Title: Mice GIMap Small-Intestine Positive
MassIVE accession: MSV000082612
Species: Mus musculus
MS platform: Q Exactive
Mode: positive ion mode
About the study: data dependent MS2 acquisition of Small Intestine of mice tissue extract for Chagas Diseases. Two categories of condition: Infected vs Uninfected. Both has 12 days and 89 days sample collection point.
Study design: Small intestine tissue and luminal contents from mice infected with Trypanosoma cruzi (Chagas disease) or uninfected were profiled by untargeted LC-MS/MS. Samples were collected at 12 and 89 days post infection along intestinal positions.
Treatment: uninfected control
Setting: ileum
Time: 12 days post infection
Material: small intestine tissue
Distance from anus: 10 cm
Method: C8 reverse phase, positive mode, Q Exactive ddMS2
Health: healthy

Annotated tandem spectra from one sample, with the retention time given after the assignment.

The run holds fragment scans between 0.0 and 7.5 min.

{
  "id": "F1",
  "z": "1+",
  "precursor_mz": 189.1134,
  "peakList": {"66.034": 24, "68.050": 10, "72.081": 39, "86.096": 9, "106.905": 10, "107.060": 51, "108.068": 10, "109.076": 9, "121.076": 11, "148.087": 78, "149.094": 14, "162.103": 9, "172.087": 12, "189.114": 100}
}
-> Composition C10H13N4+; not identified further. Possibly formed in the source. Estimated probability 0.91. RT = 4.5 min

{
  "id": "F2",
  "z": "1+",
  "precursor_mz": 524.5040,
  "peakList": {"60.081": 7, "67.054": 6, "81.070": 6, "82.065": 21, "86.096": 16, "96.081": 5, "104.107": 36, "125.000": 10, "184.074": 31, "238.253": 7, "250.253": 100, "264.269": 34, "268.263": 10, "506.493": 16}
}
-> Assigned ions: 264.269 C18H34N+, 250.253 C17H32N+, 104.107 C5H14NO+. Best formula C33H65NO3 as [M+H]+; not identified further. RT = 4.1 min

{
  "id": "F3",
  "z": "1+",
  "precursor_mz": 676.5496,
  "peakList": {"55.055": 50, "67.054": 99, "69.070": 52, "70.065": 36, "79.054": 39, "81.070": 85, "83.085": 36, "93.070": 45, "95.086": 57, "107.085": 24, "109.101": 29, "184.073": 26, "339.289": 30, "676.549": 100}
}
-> Peaks explained: 95.086 C7H11+, 81.070 C6H9+, 67.054 C5H7+. Precursor ion composition C41H74NO6+; no structure assigned. RT = 4.8 min

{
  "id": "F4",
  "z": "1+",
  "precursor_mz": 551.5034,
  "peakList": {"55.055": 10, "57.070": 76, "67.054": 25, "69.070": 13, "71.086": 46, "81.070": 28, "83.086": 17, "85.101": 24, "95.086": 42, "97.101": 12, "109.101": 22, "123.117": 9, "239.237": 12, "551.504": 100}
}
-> Assigned ions: 95.086 C7H11+, 81.070 C6H9+, 71.086 C5H11+, 57.070 C4H9+. Composition C35H67O4+; not identified further. Estimated probability 1.00. RT = 5.0 min

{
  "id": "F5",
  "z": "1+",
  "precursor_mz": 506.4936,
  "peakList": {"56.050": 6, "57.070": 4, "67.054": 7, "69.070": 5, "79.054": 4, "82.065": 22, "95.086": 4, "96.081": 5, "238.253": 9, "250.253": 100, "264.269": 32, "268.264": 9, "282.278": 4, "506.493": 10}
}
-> Composition C33H64NO2+; not identified further. Estimated probability 1.00. RT = 4.1 min

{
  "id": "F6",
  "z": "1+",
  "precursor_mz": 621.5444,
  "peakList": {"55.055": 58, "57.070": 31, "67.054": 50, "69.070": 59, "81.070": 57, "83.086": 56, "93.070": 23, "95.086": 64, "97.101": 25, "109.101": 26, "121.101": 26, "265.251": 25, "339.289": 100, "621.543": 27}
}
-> Fragment formulas: 339.289 C21H39O3+, 95.086 C7H11+, 69.070 C5H9+, 55.055 C4H7+. Best ion formula, uncertain: C39H73O5+. RT = 5.1 min

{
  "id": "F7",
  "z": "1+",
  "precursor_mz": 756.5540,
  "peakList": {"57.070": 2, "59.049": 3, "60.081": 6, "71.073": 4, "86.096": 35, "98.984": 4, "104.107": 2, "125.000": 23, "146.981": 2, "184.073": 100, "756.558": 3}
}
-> Main product ions: 184.073 C5H15NO4P+, 86.096 C5H12N+. [M+H]+ of PC 34:3, C42H78NO8P. Estimated probability 0.99. RT = 3.9 min

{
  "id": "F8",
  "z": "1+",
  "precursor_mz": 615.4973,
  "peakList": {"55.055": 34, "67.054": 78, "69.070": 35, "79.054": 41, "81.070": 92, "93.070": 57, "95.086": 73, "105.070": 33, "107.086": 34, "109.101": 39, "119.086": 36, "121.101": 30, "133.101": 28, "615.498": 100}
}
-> Ion C39H67O5+, likely [M+H]+ of C39H66O5; structure open. Estimated probability 0.95. RT = 4.3 min

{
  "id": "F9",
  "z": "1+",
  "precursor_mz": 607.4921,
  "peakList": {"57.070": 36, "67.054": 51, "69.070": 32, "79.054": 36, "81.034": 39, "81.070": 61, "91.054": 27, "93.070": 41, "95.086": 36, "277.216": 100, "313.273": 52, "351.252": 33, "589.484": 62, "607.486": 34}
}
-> Best ion formula, uncertain: C37H67O6+. RT = 4.0 min

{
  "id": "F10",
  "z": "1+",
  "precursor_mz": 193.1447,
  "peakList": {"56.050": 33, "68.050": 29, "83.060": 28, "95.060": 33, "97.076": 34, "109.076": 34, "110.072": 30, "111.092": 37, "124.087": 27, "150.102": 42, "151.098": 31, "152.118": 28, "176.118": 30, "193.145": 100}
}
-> Peaks explained: 150.102 C8H12N3+, 111.092 C6H11N2+, 109.076 C6H9N2+. Best ion formula, uncertain: C10H17N4+. Estimated probability 0.81. RT = 5.4 min

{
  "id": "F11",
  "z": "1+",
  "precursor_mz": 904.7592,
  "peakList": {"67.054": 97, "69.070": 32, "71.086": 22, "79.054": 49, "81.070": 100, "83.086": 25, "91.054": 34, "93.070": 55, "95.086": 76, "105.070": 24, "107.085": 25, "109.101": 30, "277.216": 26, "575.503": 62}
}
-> Assigned ions: 575.503 C37H67O4+, 95.086 C7H11+, 81.070 C6H9+, 67.054 C5H7+. Best ion formula, uncertain: C55H102NO8+. RT = 5.3 min

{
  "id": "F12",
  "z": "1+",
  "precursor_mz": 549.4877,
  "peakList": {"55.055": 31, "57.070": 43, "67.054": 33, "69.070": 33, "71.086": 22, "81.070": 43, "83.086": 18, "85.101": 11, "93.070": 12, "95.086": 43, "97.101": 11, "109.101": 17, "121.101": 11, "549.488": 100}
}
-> Fragments: 95.086 C7H11+, 81.070 C6H9+, 67.054 C5H7+, 57.070 C4H9+. Ion C35H65O4+, likely [M+H-H2O]+ of C35H66O5; structure open. Estimated probability 0.97. RT = 4.7 min

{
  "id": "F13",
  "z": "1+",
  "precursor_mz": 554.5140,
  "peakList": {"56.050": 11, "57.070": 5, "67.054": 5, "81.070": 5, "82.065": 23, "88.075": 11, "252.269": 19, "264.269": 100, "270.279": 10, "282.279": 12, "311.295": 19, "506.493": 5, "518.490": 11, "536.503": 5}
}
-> Fragments: 311.295 C20H39O2+, 282.279 C18H36NO+, 264.269 C18H34N+, 252.269 C17H34N+, 82.065 C5H8N+, 56.050 C3H6N+. Ion C34H68NO4+, likely [M+H]+ of C34H67NO4; structure open. Likely class: Sphingolipids. Estimated probability 0.97. RT = 4.1 min

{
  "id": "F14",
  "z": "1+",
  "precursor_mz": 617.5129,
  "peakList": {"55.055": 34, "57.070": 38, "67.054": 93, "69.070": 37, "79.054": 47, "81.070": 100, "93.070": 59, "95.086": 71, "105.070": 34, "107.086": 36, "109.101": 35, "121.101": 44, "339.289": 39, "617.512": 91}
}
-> Fragments: 121.101 C9H13+, 95.086 C7H11+, 93.070 C7H9+, 81.070 C6H9+, 79.054 C6H7+, 67.054 C5H7+. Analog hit: DG 36:2 | [M+H]+ | delta -4.0313 | -H4. Formula C39H68O5, [M+H]+. Probably four fewer hydrogens (two more double bonds or rings); the site is not known. The formula is firmer than the structure. RT = 4.0 min

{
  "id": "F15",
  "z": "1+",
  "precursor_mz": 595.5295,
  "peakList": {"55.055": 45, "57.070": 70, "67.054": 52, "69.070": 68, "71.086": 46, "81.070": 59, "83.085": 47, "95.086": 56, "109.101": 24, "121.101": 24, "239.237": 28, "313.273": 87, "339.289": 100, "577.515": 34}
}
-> Fragment formulas: 339.289 C21H39O3+, 313.273 C19H37O3+, 69.070 C5H9+, 57.070 C4H9+. Best ion formula, uncertain: C37H71O5+. RT = 5.0 min

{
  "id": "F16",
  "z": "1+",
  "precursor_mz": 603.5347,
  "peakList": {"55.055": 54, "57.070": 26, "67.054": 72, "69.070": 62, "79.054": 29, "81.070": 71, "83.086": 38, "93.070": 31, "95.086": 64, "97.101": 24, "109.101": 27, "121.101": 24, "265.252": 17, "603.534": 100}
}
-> Fragment formulas: 81.070 C6H9+, 67.054 C5H7+. Composition C39H71O4+; not identified further. Likely class: Glycerolipids. Estimated probability 1.00. RT = 5.1 min
